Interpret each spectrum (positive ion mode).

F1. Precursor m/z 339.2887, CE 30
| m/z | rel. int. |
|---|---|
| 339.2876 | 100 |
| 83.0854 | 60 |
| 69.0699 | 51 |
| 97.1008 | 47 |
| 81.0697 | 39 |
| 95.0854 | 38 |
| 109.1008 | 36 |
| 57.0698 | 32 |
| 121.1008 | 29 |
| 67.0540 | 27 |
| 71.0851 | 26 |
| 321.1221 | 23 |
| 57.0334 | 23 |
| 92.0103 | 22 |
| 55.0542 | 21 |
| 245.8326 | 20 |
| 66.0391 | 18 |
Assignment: The ion is C21H39O3+. tR 1135 s.
Annotated peaks: 339.2876: precursor | 121.1008: C9H13+ | 109.1008: C8H13+ | 97.1008: C7H13+ | 95.0854: C7H11+ | 83.0854: C6H11+ | 81.0697: C6H9+ | 71.0851: C5H11+ | 69.0699: C5H9+ | 67.0540: C5H7+ | 57.0698: C4H9+ | 57.0334: C3H5O+ | 55.0542: C4H7+

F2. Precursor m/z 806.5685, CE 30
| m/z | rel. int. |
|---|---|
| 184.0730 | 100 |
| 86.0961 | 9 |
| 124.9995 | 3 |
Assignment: Lipid: PC 38:6 (C46H80NO8P, [M+H]+). tR 1136 s.
Annotated peaks: 184.0730: C5H15NO4P+ | 86.0961: C5H12N+

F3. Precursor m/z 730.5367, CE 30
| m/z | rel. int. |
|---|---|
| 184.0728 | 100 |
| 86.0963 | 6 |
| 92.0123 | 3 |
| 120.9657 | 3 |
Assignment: Likely formula C40H76NO8P ([M+H]+, ion C40H77NO8P+). tR 1134 s.
Annotated peaks: 184.0728: C5H15NO4P+ | 86.0963: C5H12N+

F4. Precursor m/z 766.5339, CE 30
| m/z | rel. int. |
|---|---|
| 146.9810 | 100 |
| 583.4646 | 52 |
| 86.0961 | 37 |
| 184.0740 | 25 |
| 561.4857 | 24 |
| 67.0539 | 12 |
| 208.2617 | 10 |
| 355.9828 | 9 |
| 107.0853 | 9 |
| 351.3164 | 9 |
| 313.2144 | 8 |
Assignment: Ion formula probably C41H78NNaO8P+. tR 1132 s.
Annotated peaks: 313.2144: C21H29O2+ | 146.9810: C2H5NaO4P+ | 107.0853: C8H11+ | 86.0961: C5H12N+ | 67.0539: C5H7+

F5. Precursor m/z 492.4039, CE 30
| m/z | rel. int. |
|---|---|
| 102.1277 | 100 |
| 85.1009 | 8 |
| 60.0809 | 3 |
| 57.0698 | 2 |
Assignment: Ion formula probably C30H54NO4+. tR 1136 s.
Annotated peaks: 85.1009: C6H13+

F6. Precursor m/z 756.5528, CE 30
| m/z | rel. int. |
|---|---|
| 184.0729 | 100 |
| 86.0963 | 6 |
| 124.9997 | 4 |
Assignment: [M+H]+ of PC 34:3, C42H78NO8P (rule-based lipid annotation). tR 1132 s.
Annotated peaks: 184.0729: C5H15NO4P+ | 86.0963: C5H12N+

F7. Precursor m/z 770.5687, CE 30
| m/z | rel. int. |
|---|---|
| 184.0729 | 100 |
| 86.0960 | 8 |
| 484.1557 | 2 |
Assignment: The ion is C43H81NO8P+. Likely class: Glycerophospholipids. tR 1136 s.
Annotated peaks: 184.0729: C5H15NO4P+ | 86.0960: C5H12N+

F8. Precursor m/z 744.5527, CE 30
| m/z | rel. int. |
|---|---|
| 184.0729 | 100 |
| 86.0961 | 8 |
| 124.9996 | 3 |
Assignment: Likely formula C41H78NO8P ([M+H]+, ion C41H79NO8P+). Likely class: Glycerophospholipids. tR 1134 s.
Annotated peaks: 184.0729: C5H15NO4P+ | 86.0961: C5H12N+

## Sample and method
Organism: Mus musculus
MS platform: Thermo Q Exactive Orbitrap
Run details: treatment: even-chain fatty acid mix (FA 16:0, FA 16:1(9Z)); strain: 3T3-L1; material: differentiated adipocytes (cultured cells); genotype: wild type; time: 96 h; dose: 100 uM
Study: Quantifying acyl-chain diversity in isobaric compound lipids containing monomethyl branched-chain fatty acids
